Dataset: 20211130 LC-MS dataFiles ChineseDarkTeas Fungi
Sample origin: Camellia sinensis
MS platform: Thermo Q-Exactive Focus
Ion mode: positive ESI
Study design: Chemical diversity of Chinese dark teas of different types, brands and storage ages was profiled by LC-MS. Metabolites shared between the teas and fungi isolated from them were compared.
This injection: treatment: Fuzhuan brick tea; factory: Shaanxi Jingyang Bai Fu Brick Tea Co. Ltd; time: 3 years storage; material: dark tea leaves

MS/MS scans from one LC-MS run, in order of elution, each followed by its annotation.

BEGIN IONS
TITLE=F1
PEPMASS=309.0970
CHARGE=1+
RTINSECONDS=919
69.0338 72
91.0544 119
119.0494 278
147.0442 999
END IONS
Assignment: Ion formula C15H17O7+; adduct and structure open.
Fragment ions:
- m/z 69.0338 C4H5O+
- m/z 91.0544 C7H7+
- m/z 119.0494 C8H7O+
- m/z 147.0442 C9H7O2+

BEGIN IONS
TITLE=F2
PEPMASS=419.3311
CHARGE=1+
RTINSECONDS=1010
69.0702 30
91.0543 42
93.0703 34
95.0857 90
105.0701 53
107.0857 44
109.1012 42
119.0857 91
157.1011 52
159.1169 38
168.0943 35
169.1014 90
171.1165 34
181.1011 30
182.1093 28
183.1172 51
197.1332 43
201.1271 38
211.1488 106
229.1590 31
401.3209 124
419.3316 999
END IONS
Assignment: Ion formula C30H43O+; adduct and structure open.
Fragment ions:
- m/z 69.0702 C5H9+
- m/z 91.0543 C7H7+
- m/z 93.0703 C7H9+
- m/z 95.0857 C7H11+
- m/z 105.0701 C8H9+
- m/z 107.0857 C8H11+
- m/z 109.1012 C8H13+
- m/z 119.0857 C9H11+
- m/z 157.1011 C12H13+
- m/z 159.1169 C12H15+
- m/z 168.0943 C13H12+•
- m/z 169.1014 C13H13+
- m/z 171.1165 C13H15+
- m/z 181.1011 C14H13+
- m/z 182.1093 C14H14+•
- m/z 183.1172 C14H15+
- m/z 197.1332 C15H17+
- m/z 201.1271 C14H17O+
- m/z 211.1488 C16H19+
- m/z 229.1590 C16H21O+
- m/z 401.3209 C30H41+
- m/z 419.3316 precursor

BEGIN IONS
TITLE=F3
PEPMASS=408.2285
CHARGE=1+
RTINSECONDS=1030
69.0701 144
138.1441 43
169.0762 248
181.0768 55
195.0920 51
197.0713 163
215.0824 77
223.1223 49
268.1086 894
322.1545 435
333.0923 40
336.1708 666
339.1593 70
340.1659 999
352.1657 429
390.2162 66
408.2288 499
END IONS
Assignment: C24H30N3O3+; most likely C24H29N3O3 as [M+H]+. No structure assigned.
Fragment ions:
- m/z 69.0701 C5H9+
- m/z 169.0762 C11H9N2+
- m/z 181.0768 C12H9N2+
- m/z 195.0920 C13H11N2+
- m/z 197.0713 C12H9N2O+
- m/z 215.0824 C12H11N2O2+
- m/z 268.1086 C15H14N3O2+
- m/z 336.1708 C20H22N3O2+
- m/z 340.1659 C19H22N3O3+
- m/z 352.1657 C20H22N3O3+
- m/z 408.2288 precursor

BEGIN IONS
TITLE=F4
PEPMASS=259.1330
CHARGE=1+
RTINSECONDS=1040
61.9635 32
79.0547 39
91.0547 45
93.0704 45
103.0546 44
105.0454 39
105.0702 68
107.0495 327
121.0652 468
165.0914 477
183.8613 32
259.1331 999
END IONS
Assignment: Ion formula C16H19O3+; adduct and structure open. Likely class: Stilbenes.
Fragment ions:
- m/z 79.0547 C6H7+
- m/z 91.0547 C7H7+
- m/z 93.0704 C7H9+
- m/z 103.0546 C8H7+
- m/z 105.0702 C8H9+
- m/z 107.0495 C7H7O+
- m/z 121.0652 C8H9O+
- m/z 165.0914 C10H13O2+
- m/z 259.1331 precursor

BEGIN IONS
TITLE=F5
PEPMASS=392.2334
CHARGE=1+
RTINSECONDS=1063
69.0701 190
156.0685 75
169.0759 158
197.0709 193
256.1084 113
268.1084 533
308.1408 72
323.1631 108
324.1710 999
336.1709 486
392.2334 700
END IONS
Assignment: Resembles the [M+H]+ spectrum of neoechinulin A (C=CC(C)(C)c1[nH]c2ccccc2c1C=C1NC(=O)C(C)NC1=O, m/z 324.1707); the precursor differs by +C5H8. Ion C24H30N3O2+, neutral C24H29N3O2. The formula is firmer than the structure.
Fragment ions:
- m/z 69.0701 C5H9+
- m/z 169.0759 C11H9N2+
- m/z 197.0709 C12H9N2O+
- m/z 256.1084 C14H14N3O2+
- m/z 268.1084 C15H14N3O2+
- m/z 323.1631 C19H21N3O2+•
- m/z 324.1710 C19H22N3O2+
- m/z 336.1709 C20H22N3O2+
- m/z 392.2334 precursor

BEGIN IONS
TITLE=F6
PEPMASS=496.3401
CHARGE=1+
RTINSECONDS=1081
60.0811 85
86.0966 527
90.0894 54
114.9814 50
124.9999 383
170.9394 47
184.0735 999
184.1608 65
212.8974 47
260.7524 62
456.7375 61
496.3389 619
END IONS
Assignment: Ion formula C24H51NO7P+; adduct and structure open.
Fragment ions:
- m/z 60.0811 C3H10N+
- m/z 86.0966 C5H12N+
- m/z 124.9999 C2H6O4P+
- m/z 184.0735 C5H15NO4P+
- m/z 496.3389 precursor
